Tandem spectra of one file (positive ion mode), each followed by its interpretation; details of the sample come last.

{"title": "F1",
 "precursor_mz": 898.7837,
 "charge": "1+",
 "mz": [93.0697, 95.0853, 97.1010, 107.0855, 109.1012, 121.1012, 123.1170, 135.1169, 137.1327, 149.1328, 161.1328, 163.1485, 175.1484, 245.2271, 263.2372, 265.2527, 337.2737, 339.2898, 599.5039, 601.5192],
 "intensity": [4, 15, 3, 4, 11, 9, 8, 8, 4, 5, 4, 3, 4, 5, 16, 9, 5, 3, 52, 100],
 "assignment": ["C7H9+", "C7H11+", "", "C8H11+", "C8H13+", "C9H13+", "C9H15+", "C10H15+", "C10H17+", "C11H17+", "", "", "", "C18H29+", "C18H31O+", "C18H33O+", "C21H37O3+", "", "C39H67O4+", "C39H69O4+"]}
ID: Level 3: TG 54:5 | C57H100O6 | [M+NH4]+. tR 27.3 min.

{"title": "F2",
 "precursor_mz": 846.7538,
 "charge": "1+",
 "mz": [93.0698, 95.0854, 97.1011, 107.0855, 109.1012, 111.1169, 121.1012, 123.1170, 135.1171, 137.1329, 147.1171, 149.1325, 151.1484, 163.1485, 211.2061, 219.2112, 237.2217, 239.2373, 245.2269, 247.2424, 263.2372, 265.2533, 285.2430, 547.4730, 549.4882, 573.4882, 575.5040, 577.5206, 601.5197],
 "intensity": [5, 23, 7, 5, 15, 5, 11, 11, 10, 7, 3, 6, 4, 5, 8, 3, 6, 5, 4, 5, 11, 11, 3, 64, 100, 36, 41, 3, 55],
 "assignment": ["C7H9+", "C7H11+", "C7H13+", "C8H11+", "C8H13+", "C8H15+", "C9H13+", "C9H15+", "C10H15+", "C10H17+", "", "C11H17+", "", "C12H19+", "C14H27O+", "", "C16H29O+", "C16H31O+", "C18H29+", "C18H31+", "C18H31O+", "C18H33O+", "", "C35H63O4+", "C35H65O4+", "C37H65O4+", "C37H67O4+", "", "C39H69O4+"]}
ID: Level 3: TG 50:3 | C53H96O6 | [M+NH4]+. tR 27.3 min.

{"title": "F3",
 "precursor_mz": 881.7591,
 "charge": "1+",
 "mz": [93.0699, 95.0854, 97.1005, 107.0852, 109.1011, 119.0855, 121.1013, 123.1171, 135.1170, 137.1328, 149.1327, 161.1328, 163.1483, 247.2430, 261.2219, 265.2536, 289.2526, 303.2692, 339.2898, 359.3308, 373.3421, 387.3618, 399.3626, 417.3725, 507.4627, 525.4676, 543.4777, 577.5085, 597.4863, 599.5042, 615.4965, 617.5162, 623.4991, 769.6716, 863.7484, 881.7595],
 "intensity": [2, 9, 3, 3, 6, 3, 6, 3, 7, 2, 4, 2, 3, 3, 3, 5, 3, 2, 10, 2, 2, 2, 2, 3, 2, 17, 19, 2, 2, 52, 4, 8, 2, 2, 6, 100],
 "assignment": ["", "C7H11+", "C7H13+", "C8H11+", "C8H13+", "C9H11+", "C9H13+", "C9H15+", "C10H15+", "C10H17+", "C11H17+", "C12H17+", "C12H19+", "C18H31+", "C18H29O+", "C18H33O+", "C20H33O+", "", "C21H39O3+", "C25H43O+", "", "C27H47O+", "C28H47O+", "C28H49O2+", "", "C36H61O2+", "C36H63O3+", "", "", "C39H67O4+", "C39H67O5+", "C39H69O5+", "", "", "C57H99O5+", "precursor"]}
ID: Ion C57H101O6+, likely [M+H]+ of C57H100O6; structure open. Likely class: Glycerolipids. tR 27.4 min.

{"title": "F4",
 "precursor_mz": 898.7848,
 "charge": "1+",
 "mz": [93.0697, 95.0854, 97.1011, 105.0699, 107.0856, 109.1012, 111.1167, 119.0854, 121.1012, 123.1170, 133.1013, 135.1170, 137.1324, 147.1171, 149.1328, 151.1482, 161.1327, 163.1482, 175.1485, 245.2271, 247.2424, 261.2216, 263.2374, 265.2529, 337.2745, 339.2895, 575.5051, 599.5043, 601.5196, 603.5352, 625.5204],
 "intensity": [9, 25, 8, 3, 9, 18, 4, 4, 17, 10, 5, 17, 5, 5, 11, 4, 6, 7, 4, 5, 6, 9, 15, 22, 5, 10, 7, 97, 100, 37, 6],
 "assignment": ["C7H9+", "C7H11+", "C7H13+", "", "C8H11+", "C8H13+", "", "", "C9H13+", "C9H15+", "C10H13+", "C10H15+", "C10H17+", "C11H15+", "C11H17+", "", "C12H17+", "C12H19+", "", "C18H29+", "C18H31+", "C18H29O+", "C18H31O+", "C18H33O+", "C21H37O3+", "C21H39O3+", "C37H67O4+", "C39H67O4+", "C39H69O4+", "C39H71O4+", "C41H69O4+"]}
ID: triacylglycerol; TG 54:5; C57H100O6; [M+NH4]+. tR 27.4 min.

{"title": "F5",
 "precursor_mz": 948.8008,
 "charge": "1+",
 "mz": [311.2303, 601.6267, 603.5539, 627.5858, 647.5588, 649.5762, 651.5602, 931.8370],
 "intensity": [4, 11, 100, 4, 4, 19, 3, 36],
 "assignment": ["", "C42H81O+", "C36H75O6+", "", "", "C41H77O5+", "", ""]}
ID: Ion C61H106NO6+, likely [M+NH4]+ of C61H102O6; structure open. Likely class: Glycerolipids. tR 27.5 min.

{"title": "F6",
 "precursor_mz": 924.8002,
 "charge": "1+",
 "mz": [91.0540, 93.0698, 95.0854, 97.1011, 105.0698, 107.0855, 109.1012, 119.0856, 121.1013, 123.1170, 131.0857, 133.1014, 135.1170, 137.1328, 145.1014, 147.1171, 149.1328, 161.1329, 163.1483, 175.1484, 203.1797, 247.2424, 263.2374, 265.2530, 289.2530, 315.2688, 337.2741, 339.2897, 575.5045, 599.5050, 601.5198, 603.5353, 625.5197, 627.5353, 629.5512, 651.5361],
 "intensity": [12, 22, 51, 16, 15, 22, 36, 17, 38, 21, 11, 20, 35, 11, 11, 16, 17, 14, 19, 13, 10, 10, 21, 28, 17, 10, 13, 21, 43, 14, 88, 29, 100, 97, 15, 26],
 "assignment": ["C7H7+", "C7H9+", "C7H11+", "C7H13+", "C8H9+", "C8H11+", "C8H13+", "C9H11+", "C9H13+", "C9H15+", "C10H11+", "C10H13+", "C10H15+", "C10H17+", "C11H13+", "C11H15+", "C11H17+", "C12H17+", "C12H19+", "C13H19+", "C15H23+", "C18H31+", "C18H31O+", "C18H33O+", "C20H33O+", "C22H35O+", "C21H37O3+", "C21H39O3+", "C37H67O4+", "C39H67O4+", "C39H69O4+", "C39H71O4+", "C41H69O4+", "C41H71O4+", "C41H73O4+", "C43H71O4+"]}
ID: Level 3: TG 56:6 | C59H102O6 | [M+NH4]+. tR 27.5 min.

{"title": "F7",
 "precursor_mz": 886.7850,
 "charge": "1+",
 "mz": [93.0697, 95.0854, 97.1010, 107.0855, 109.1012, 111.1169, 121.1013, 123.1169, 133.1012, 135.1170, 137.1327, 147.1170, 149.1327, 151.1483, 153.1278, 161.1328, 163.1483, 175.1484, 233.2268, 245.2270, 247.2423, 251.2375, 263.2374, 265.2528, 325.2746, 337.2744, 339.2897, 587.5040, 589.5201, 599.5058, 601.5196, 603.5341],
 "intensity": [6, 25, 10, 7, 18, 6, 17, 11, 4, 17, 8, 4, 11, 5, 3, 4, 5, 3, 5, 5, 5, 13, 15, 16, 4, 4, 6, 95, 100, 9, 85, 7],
 "assignment": ["C7H9+", "C7H11+", "C7H13+", "C8H11+", "C8H13+", "C8H15+", "C9H13+", "C9H15+", "C10H13+", "C10H15+", "C10H17+", "C11H15+", "C11H17+", "C11H19+", "", "", "C12H19+", "", "C17H29+", "C18H29+", "C18H31+", "C17H31O+", "C18H31O+", "C18H33O+", "C20H37O3+", "", "C21H39O3+", "C38H67O4+", "C38H69O4+", "C39H67O4+", "C39H69O4+", "C39H71O4+"]}
ID: [M+NH4]+ of TG 53:4, C56H100O6 (rule-based lipid annotation). tR 27.5 min.

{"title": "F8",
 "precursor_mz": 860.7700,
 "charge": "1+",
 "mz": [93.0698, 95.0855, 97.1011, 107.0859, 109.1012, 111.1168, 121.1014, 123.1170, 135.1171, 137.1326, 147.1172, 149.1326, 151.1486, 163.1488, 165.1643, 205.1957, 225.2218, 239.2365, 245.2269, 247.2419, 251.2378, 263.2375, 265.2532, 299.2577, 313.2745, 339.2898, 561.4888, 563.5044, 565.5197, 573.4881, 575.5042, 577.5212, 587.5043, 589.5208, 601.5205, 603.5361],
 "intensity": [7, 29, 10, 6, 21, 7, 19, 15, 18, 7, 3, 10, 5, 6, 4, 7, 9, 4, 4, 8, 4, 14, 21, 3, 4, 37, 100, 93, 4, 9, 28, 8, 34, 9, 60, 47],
 "assignment": ["C7H9+", "C7H11+", "C7H13+", "C8H11+", "C8H13+", "C8H15+", "C9H13+", "C9H15+", "C10H15+", "C10H17+", "", "C11H17+", "C11H19+", "C12H19+", "", "C15H25+", "C15H29O+", "", "", "C18H31+", "C17H31O+", "C18H31O+", "C18H33O+", "", "", "C21H39O3+", "C36H65O4+", "C36H67O4+", "C36H69O4+", "C37H65O4+", "C37H67O4+", "C37H69O4+", "C38H67O4+", "C38H69O4+", "C39H69O4+", "C39H71O4+"]}
ID: Lipid: TG 51:3 (C54H98O6, [M+NH4]+). tR 27.6 min.

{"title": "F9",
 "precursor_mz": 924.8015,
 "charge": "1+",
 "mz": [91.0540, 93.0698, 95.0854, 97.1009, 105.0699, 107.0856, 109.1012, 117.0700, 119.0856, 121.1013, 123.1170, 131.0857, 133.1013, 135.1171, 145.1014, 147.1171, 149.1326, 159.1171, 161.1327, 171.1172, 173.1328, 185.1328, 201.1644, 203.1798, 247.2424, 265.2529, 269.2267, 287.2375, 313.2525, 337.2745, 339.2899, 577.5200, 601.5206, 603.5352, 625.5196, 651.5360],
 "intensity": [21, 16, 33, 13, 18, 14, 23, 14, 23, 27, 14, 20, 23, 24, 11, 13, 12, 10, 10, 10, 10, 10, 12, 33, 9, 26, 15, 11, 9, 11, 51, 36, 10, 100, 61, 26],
 "assignment": ["C7H7+", "C7H9+", "C7H11+", "C7H13+", "C8H9+", "C8H11+", "C8H13+", "C9H9+", "C9H11+", "C9H13+", "C9H15+", "C10H11+", "C10H13+", "C10H15+", "C11H13+", "C11H15+", "C11H17+", "C12H15+", "C12H17+", "C13H15+", "C13H17+", "C14H17+", "C15H21+", "C15H23+", "C18H31+", "C18H33O+", "C20H29+", "C20H31O+", "C22H33O+", "C21H37O3+", "C21H39O3+", "C37H69O4+", "C39H69O4+", "C39H71O4+", "C41H69O4+", "C43H71O4+"]}
ID: triacylglycerol; TG 56:6; C59H102O6; [M+NH4]+. tR 27.7 min.

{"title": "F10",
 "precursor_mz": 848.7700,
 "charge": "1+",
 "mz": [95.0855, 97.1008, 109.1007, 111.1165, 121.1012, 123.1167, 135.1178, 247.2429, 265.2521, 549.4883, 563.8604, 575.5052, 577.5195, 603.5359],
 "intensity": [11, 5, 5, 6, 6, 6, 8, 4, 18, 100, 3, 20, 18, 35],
 "assignment": ["C7H11+", "C7H13+", "C8H13+", "C8H15+", "C9H13+", "C9H15+", "C10H15+", "C18H31+", "C18H33O+", "C35H65O4+", "", "C37H67O4+", "C37H69O4+", "C39H71O4+"]}
ID: Level 3: TG 50:2 | C53H98O6 | [M+NH4]+. tR 27.7 min.

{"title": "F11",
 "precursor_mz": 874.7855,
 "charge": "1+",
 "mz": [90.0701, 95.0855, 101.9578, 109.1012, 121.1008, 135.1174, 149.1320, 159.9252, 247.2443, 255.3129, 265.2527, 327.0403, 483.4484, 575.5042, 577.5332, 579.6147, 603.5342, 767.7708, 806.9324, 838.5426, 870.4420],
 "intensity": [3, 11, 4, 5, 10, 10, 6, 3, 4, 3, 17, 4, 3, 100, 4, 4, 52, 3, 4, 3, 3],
 "assignment": ["", "C7H11+", "", "C8H13+", "C9H13+", "C10H15+", "C11H17+", "", "", "", "C18H33O+", "", "", "C37H67O4+", "", "", "C39H71O4+", "", "", "", ""]}
ID: Level 3: TG 52:3 | C55H100O6 | [M+NH4]+. tR 27.7 min.

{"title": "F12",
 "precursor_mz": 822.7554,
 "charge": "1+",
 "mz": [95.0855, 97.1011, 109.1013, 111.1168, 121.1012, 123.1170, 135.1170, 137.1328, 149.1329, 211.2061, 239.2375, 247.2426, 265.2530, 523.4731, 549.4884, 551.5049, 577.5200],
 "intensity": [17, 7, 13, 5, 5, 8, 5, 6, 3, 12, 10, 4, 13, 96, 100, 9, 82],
 "assignment": ["C7H11+", "C7H13+", "C8H13+", "C8H15+", "C9H13+", "C9H15+", "C10H15+", "C10H17+", "", "C14H27O+", "C16H31O+", "C18H31+", "C18H33O+", "C33H63O4+", "C35H65O4+", "C35H67O4+", "C37H69O4+"]}
ID: Level 3: TG 48:1 | C51H96O6 | [M+NH4]+. tR 27.7 min.

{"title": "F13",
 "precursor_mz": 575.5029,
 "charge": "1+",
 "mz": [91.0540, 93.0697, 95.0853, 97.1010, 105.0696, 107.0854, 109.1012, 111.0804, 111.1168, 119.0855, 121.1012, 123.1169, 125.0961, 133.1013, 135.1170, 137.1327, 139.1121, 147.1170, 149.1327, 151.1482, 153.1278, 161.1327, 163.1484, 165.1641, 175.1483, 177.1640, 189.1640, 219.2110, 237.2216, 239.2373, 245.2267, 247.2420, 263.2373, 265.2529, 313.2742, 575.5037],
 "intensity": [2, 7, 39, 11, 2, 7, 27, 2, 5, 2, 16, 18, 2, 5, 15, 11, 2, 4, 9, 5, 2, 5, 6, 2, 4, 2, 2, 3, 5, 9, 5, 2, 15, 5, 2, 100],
 "assignment": ["C7H7+", "C7H9+", "C7H11+", "C7H13+", "C8H9+", "C8H11+", "C8H13+", "C7H11O+", "C8H15+", "C9H11+", "C9H13+", "C9H15+", "C8H13O+", "C10H13+", "C10H15+", "C10H17+", "C9H15O+", "C11H15+", "C11H17+", "C11H19+", "C10H17O+", "C12H17+", "C12H19+", "C12H21+", "C13H19+", "C13H21+", "C14H21+", "C16H27+", "C16H29O+", "C16H31O+", "C18H29+", "C18H31+", "C18H31O+", "C18H33O+", "C19H37O3+", "precursor"]}
ID: Composition C37H67O4+; not identified further. Likely class: Glycerolipids. tR 27.7 min.

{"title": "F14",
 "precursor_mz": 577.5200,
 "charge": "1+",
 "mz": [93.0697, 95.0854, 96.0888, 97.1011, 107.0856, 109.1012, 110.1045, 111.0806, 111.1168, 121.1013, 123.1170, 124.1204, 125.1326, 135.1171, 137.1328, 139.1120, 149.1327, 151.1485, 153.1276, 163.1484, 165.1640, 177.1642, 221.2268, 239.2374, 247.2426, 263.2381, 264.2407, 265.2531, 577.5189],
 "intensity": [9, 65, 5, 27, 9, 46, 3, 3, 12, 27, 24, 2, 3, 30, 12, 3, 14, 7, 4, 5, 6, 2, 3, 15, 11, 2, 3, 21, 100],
 "assignment": ["C7H9+", "C7H11+", "", "C7H13+", "C8H11+", "C8H13+", "", "C7H11O+", "C8H15+", "C9H13+", "C9H15+", "", "C9H17+", "C10H15+", "C10H17+", "C9H15O+", "C11H17+", "C11H19+", "C10H17O+", "C12H19+", "C12H21+", "", "C16H29+", "C16H31O+", "C18H31+", "", "", "C18H33O+", "precursor"]}
ID: Composition C37H69O4+; not identified further. Likely class: Glycerolipids. tR 27.8 min.

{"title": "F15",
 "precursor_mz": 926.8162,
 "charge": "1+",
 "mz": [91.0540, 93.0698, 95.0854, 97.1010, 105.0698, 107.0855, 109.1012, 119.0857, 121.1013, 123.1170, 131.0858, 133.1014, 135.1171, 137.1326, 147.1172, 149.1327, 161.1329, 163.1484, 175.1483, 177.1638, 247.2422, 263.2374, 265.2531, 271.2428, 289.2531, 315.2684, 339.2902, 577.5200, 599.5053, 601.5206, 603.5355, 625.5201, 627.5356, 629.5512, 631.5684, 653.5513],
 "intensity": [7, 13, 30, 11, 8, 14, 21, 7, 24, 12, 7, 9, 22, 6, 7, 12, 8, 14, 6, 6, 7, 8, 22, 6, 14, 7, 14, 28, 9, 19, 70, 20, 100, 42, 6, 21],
 "assignment": ["C7H7+", "C7H9+", "C7H11+", "C7H13+", "C8H9+", "C8H11+", "C8H13+", "C9H11+", "C9H13+", "C9H15+", "C10H11+", "C10H13+", "C10H15+", "C10H17+", "C11H15+", "C11H17+", "C12H17+", "C12H19+", "C13H19+", "C13H21+", "C18H31+", "C18H31O+", "C18H33O+", "C20H31+", "C20H33O+", "C22H35O+", "C21H39O3+", "C37H69O4+", "C39H67O4+", "C39H69O4+", "C39H71O4+", "C41H69O4+", "C41H71O4+", "C41H73O4+", "C41H75O4+", "C43H73O4+"]}
ID: triacylglycerol; TG 56:5; C59H104O6; [M+NH4]+. tR 27.9 min.

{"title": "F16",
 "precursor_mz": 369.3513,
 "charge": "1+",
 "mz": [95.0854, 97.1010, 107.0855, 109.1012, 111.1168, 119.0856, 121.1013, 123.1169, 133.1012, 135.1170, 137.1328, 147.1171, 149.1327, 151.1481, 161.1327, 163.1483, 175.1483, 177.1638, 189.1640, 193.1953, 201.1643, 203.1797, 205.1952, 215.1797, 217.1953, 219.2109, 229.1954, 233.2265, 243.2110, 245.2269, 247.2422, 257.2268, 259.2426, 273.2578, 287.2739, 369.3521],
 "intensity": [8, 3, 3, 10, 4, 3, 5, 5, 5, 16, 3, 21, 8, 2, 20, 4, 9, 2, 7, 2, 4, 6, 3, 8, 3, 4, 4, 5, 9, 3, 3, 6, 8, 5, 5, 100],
 "assignment": ["C7H11+", "C7H13+", "C8H11+", "C8H13+", "C8H15+", "C9H11+", "C9H13+", "C9H15+", "C10H13+", "C10H15+", "C10H17+", "C11H15+", "C11H17+", "C11H19+", "C12H17+", "C12H19+", "C13H19+", "C13H21+", "C14H21+", "C14H25+", "C15H21+", "C15H23+", "C15H25+", "C16H23+", "C16H25+", "C16H27+", "C17H25+", "C17H29+", "C18H27+", "C18H29+", "C18H31+", "C19H29+", "C19H31+", "C20H33+", "C21H35+", "precursor"]}
ID: Composition C27H45+; not identified further. Likely class: Steroids and steroid derivatives. tR 27.9 min.

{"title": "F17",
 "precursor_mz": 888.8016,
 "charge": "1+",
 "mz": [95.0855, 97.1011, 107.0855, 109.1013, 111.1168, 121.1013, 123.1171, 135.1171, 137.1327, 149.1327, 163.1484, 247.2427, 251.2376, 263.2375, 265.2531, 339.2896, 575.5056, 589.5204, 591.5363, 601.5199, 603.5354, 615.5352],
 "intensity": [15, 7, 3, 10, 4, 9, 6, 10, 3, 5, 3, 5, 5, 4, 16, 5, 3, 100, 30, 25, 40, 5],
 "assignment": ["C7H11+", "C7H13+", "", "C8H13+", "C8H15+", "C9H13+", "C9H15+", "C10H15+", "", "C11H17+", "", "C18H31+", "C17H31O+", "C18H31O+", "C18H33O+", "C21H39O3+", "", "C38H69O4+", "C38H71O4+", "C39H69O4+", "C39H71O4+", "C40H71O4+"]}
ID: Lipid: TG 53:3 (C56H102O6, [M+NH4]+). tR 28.0 min.

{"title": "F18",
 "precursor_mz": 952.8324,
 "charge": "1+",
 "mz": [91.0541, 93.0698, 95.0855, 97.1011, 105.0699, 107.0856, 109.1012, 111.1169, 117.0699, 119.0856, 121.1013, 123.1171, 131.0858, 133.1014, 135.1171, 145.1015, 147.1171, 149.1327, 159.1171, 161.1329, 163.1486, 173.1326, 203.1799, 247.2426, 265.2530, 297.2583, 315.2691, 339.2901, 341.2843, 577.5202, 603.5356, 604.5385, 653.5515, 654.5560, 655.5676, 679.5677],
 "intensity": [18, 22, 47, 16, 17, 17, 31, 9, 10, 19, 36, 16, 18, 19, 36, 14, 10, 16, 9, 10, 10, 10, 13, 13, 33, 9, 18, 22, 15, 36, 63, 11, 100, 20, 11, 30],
 "assignment": ["C7H7+", "C7H9+", "C7H11+", "C7H13+", "C8H9+", "C8H11+", "C8H13+", "C8H15+", "C9H9+", "C9H11+", "C9H13+", "C9H15+", "C10H11+", "C10H13+", "C10H15+", "C11H13+", "C11H15+", "C11H17+", "C12H15+", "C12H17+", "C12H19+", "C13H17+", "C15H23+", "C18H31+", "C18H33O+", "C22H33+", "C22H35O+", "C21H39O3+", "C24H37O+", "C37H69O4+", "C39H71O4+", "", "C43H73O4+", "", "C43H75O4+", "C45H75O4+"]}
ID: Lipid: TG 58:6 (C61H106O6, [M+NH4]+). tR 28.0 min.

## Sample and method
Organism: Homo sapiens
Mass spectrometer: LTQ Velos ETD
Clinical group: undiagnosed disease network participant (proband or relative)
Material: blood plasma
Method: LC-MS/MS lipidomics positive mode
Study: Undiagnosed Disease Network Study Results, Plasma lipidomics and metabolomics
